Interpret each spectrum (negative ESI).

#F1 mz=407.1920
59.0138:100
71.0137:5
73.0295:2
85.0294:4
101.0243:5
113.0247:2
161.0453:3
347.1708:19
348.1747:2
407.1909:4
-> Ion formula C18H31O10-; adduct and structure open. Confidence 1.00. Energy setting: 27.5.
Peak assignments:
- 59.0138 C2H3O2-
- 71.0137 C3H3O2-
- 101.0243 C4H5O3-
- 347.1708 C16H27O8- (loss of C2H4O2)
- 407.1909 C18H31O10- (precursor)

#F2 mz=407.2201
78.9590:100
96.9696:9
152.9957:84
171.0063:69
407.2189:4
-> Lipid LPA 16:1 (C19H37O7P, [M-H]-); chains and positions are not fixed. Confidence 0.97. Energy setting: 27.5.
Peak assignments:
- 78.9590 O3P-
- 96.9696 H2O4P-
- 152.9957 C3H6O5P-
- 171.0063 C3H8O6P-
- 407.2189 C19H36O7P- (precursor)

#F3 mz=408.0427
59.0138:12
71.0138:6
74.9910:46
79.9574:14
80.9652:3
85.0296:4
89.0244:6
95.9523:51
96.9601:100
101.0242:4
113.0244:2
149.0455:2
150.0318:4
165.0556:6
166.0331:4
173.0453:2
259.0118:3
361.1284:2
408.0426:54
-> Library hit: Benzyl glucosinolate; C14H19NO9S2; [M-H]-; O=S(=O)(O)ON=C(Cc1ccccc1)SC1OC(CO)C(O)C(O)C1O. Class: Organic oxygen compounds > Organooxygen compounds. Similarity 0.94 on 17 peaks. Energy setting: 27.5.
Peak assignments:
- 59.0138 C2H3O2-
- 71.0138 C3H3O2-
- 74.9910 C2H3OS-
- 80.9652 HO3S-
- 85.0296 C4H5O2-
- 89.0244 C3H5O3-
- 96.9601 HO4S- hydrogen sulfate
- 101.0242 C4H5O3-
- 166.0331 C8H8NOS-
- 259.0118 C10H11O4S2-
- 408.0426 C14H18NO9S2- (precursor)

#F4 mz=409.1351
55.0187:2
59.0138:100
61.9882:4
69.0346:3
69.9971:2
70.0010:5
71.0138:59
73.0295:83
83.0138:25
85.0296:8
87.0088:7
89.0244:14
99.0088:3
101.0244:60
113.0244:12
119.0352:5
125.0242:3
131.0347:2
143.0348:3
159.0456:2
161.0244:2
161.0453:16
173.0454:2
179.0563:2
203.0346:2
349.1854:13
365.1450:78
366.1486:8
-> Ion formula C16H25O12-; adduct and structure open. Confidence 0.95. Energy setting: 27.5.
Peak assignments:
- 59.0138 C2H3O2-
- 71.0138 C3H3O2-
- 73.0295 C3H5O2-
- 83.0138 C4H3O2-
- 85.0296 C4H5O2-
- 87.0088 C3H3O3-
- 89.0244 C3H5O3-
- 101.0244 C4H5O3-
- 113.0244 C5H5O3-
- 119.0352 C4H7O4-
- 161.0453 C6H9O5-
- 365.1450 C15H25O10- (loss of CO2)

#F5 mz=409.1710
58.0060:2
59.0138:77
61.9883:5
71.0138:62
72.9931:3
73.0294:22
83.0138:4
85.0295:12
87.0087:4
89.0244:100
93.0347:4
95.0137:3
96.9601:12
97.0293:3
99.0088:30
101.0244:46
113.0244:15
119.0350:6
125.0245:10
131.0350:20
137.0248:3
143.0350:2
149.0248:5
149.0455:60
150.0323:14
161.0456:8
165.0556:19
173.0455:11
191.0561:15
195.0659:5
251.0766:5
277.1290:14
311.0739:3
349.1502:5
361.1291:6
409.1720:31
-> Likely formula C17H30O11 ([M-H]-, ion C17H29O11-). Confidence 0.96. Energy setting: 27.5.
Peak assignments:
- 59.0138 C2H3O2-
- 71.0138 C3H3O2-
- 73.0294 C3H5O2-
- 83.0138 C4H3O2-
- 85.0295 C4H5O2-
- 87.0087 C3H3O3-
- 89.0244 C3H5O3-
- 99.0088 C4H3O3-
- 101.0244 C4H5O3-
- 113.0244 C5H5O3-
- 119.0350 C4H7O4-
- 125.0245 C6H5O3-
- 131.0350 C5H7O4-
- 149.0248 C8H5O3-
- 149.0455 C5H9O5-
- 150.0323 C8H6O3-•
- 161.0456 C6H9O5-
- 165.0556 C9H9O3-
- 173.0455 C7H9O5-
- 191.0561 C7H11O6-
- 195.0659 C10H11O4-
- 277.1290 C12H21O7-
- 349.1502 C15H25O9- (loss of C2H4O2)
- 409.1720 C17H29O11- (precursor)

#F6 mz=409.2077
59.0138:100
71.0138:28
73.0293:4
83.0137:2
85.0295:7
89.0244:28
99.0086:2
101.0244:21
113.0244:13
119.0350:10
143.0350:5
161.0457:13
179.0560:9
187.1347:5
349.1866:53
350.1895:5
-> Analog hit: 2-(hydroxymethyl)-6-[[(1R,4S)-2,2,4-trimethyl-3-oxabicyclo[2.2.2]octan-5-yl]oxy]oxane-3,4,5-triol | CC1(C)OC2(C)CCC1CC2OC1OC(CO)C(O)C(O)C1O | [M+CH3COO]- | delta +18.0106 | +H2O. 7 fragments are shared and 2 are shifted. Ion formula C18H33O10-. The formula is firmer than the structure. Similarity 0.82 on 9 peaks. Energy setting: 27.5.
Peak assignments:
- 59.0138 C2H3O2-
- 71.0138 C3H3O2-
- 73.0293 C3H5O2-
- 85.0295 C4H5O2-
- 89.0244 C3H5O3-
- 101.0244 C4H5O3-
- 113.0244 C5H5O3-
- 119.0350 C4H7O4-
- 143.0350 C6H7O4-
- 161.0457 C6H9O5-
- 179.0560 C6H11O6-
- 349.1866 C16H29O8- (loss of C2H4O2)

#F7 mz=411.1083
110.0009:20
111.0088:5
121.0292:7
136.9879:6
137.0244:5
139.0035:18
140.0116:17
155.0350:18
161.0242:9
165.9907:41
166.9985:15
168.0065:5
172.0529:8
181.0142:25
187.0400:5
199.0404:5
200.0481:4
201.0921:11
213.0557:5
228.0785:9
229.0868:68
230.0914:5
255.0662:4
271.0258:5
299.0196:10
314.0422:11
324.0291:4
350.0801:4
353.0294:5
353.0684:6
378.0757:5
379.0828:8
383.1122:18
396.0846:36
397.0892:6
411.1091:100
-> Tentative composition C22H19O8-. Confidence 0.83. Energy setting: 27.5.
Peak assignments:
- 111.0088 C5H3O3-
- 121.0292 C7H5O2-
- 137.0244 C7H5O3-
- 140.0116 C6H4O4-•
- 155.0350 C7H7O4-
- 161.0242 C9H5O3-
- 172.0529 C11H8O2-•
- 181.0142 C8H5O5-
- 187.0400 C11H7O3-
- 199.0404 C12H7O3-
- 201.0921 C13H13O2-
- 213.0557 C13H9O3-
- 229.0868 C14H13O3-
- 255.0662 C15H11O4-
- 353.0684 C19H13O7- (loss of C3H6O)
- 379.0828 C21H15O7- (loss of CH4O)
- 396.0846 C21H16O8-•
- 411.1091 C22H19O8- (precursor)

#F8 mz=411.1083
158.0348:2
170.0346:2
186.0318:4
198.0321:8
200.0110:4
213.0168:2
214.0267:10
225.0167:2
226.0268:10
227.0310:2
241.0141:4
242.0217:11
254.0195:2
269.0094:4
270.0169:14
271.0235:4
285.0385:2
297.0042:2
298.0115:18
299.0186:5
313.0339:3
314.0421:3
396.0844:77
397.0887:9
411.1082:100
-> Likely formula C22H20O8 ([M-H]-, ion C22H19O8-). Confidence 0.99. Energy setting: 27.5.
Peak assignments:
- 396.0844 C21H16O8-•
- 411.1082 C22H19O8- (precursor)

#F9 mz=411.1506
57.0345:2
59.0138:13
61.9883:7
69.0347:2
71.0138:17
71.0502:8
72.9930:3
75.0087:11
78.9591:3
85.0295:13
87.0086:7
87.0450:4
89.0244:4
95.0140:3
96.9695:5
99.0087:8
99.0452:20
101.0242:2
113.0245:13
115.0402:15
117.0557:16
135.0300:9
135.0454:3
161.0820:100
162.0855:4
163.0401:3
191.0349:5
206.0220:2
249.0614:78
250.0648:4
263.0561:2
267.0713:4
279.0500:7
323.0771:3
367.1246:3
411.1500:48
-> Ion formula C16H27O12-; adduct and structure open. Confidence 0.96. Energy setting: 27.5.
Peak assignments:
- 59.0138 C2H3O2-
- 71.0138 C3H3O2-
- 71.0502 C4H7O-
- 75.0087 C2H3O3-
- 85.0295 C4H5O2-
- 87.0086 C3H3O3-
- 99.0087 C4H3O3-
- 99.0452 C5H7O2-
- 113.0245 C5H5O3-
- 115.0402 C5H7O3-
- 117.0557 C5H9O3-
- 135.0300 C4H7O5-
- 161.0820 C7H13O4-
- 191.0349 C10H7O4-
- 249.0614 C9H13O8-
- 411.1500 C16H27O12- (precursor)

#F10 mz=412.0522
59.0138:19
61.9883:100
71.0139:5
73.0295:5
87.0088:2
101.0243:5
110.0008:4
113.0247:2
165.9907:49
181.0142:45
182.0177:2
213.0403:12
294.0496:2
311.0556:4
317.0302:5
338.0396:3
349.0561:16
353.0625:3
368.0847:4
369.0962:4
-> Not annotated. Energy setting: 27.5.

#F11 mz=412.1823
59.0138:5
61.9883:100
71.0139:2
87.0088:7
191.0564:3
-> The ion is best explained as C16H30NO11-. Energy setting: 27.5.
Peak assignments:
- 59.0138 C2H3O2-
- 87.0088 C3H3O3-

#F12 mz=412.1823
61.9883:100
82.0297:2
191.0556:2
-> Unknown. Energy setting: 27.5.

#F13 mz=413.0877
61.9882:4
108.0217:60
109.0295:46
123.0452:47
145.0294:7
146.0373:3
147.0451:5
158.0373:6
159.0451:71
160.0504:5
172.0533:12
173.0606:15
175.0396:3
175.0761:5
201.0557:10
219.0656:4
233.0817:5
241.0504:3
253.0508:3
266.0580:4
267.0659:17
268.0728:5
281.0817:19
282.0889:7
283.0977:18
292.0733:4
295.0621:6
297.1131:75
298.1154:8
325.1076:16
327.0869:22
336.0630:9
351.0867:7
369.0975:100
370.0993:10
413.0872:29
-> Likely formula C21H18O9 ([M-H]-, ion C21H17O9-). Confidence 0.99. Energy setting: 27.5.
Peak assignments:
- 108.0217 C6H4O2-•
- 109.0295 C6H5O2-
- 123.0452 C7H7O2-
- 145.0294 C9H5O2-
- 147.0451 C9H7O2-
- 159.0451 C10H7O2-
- 172.0533 C11H8O2-•
- 173.0606 C11H9O2-
- 175.0761 C11H11O2-
- 201.0557 C12H9O3-
- 233.0817 C13H13O4-
- 267.0659 C16H11O4-
- 281.0817 C17H13O4-
- 283.0977 C17H15O4-
- 295.0621 C17H11O5-
- 297.1131 C18H17O4-
- 325.1076 C19H17O5- (loss of C2O4)
- 327.0869 C18H15O6- (loss of C3H2O3)
- 351.0867 C20H15O6- (loss of CH2O3)
- 369.0975 C20H17O7- (loss of CO2)
- 413.0872 C21H17O9- (precursor)

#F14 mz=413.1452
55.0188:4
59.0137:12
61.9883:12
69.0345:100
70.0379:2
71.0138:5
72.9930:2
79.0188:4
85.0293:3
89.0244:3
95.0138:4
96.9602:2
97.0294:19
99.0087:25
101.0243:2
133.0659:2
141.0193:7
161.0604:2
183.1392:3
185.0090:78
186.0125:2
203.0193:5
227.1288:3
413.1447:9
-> Ion formula C19H25O10-; adduct and structure open. Confidence 0.99. Energy setting: 27.5.
Peak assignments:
- 59.0137 C2H3O2-
- 69.0345 C4H5O-
- 71.0138 C3H3O2-
- 97.0294 C5H5O2-
- 99.0087 C4H3O3-
- 141.0193 C6H5O4-
- 185.0090 C7H5O6-
- 203.0193 C7H7O7-
- 413.1447 C19H25O10- (precursor)

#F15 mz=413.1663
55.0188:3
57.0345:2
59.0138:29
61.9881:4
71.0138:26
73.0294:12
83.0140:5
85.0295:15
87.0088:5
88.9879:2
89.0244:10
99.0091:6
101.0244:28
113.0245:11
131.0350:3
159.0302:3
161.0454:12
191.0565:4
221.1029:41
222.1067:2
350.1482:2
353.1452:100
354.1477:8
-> Ion formula C16H29O12-; adduct and structure open. Class: Organooxygen compounds. Confidence 1.00. Energy setting: 27.5.
Peak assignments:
- 59.0138 C2H3O2-
- 71.0138 C3H3O2-
- 73.0294 C3H5O2-
- 83.0140 C4H3O2-
- 85.0295 C4H5O2-
- 87.0088 C3H3O3-
- 89.0244 C3H5O3-
- 99.0091 C4H3O3-
- 101.0244 C4H5O3-
- 113.0245 C5H5O3-
- 161.0454 C6H9O5-
- 221.1029 C9H17O6-
- 353.1452 C14H25O10- (loss of C2H4O2)

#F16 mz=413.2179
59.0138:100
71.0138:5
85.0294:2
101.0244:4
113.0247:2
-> Ion formula C21H33O8-; adduct and structure open. Confidence 1.00. Energy setting: 27.5.
Peak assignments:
- 59.0138 C2H3O2-
- 71.0138 C3H3O2-

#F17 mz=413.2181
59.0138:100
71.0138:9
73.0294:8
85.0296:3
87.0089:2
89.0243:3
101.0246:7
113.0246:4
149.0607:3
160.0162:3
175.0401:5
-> Ion formula C21H33O8-; adduct and structure open. Confidence 1.00. Energy setting: 27.5.
Peak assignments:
- 59.0138 C2H3O2-
- 71.0138 C3H3O2-
- 73.0294 C3H5O2-
- 101.0246 C4H5O3-
- 175.0401 C10H7O3-

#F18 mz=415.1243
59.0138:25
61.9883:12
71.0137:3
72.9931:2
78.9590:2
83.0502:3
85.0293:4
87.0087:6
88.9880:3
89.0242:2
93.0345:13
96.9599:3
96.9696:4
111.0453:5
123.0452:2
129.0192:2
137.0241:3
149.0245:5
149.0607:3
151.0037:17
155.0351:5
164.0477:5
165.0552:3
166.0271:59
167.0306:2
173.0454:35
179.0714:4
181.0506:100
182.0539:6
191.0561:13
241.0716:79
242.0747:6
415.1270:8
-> Tentative composition C18H23O11-. Confidence 0.83. Energy setting: 27.5.
Peak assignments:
- 59.0138 C2H3O2-
- 87.0087 C3H3O3-
- 93.0345 C6H5O-
- 111.0453 C6H7O2-
- 149.0245 C8H5O3-
- 155.0351 C7H7O4-
- 166.0271 C8H6O4-•
- 173.0454 C7H9O5-
- 181.0506 C9H9O4-
- 191.0561 C7H11O6-
- 241.0716 C11H13O6-
- 415.1270 C18H23O11- (precursor)
